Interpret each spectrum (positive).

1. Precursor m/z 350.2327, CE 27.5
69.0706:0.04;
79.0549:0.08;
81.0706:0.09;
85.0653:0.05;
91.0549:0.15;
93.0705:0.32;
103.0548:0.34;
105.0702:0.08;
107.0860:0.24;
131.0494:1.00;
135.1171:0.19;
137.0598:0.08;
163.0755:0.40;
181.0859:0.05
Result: Ion formula C20H32NO4+; adduct and structure open.

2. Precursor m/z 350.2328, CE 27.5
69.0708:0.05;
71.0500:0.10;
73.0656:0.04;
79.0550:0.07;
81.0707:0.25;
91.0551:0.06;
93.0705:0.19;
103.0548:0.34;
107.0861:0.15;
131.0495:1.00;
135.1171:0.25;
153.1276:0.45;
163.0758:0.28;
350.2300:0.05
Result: Ion C20H32NO4+, likely [M+NH4]+ of C20H28O4; structure open.

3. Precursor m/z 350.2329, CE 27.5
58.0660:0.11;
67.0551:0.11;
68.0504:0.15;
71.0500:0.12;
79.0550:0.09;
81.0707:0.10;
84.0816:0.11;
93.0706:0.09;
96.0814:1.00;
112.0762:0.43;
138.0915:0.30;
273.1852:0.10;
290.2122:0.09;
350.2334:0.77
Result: Fragment formulas: 138.0915 C8H12NO+, 112.0762 C6H10NO+, 96.0814 C6H10N+. Ion formula C20H32NO4+; adduct and structure open.

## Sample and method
Source given for the study: Zanthoxylum armatum
Acquired on: Q Exactive
Data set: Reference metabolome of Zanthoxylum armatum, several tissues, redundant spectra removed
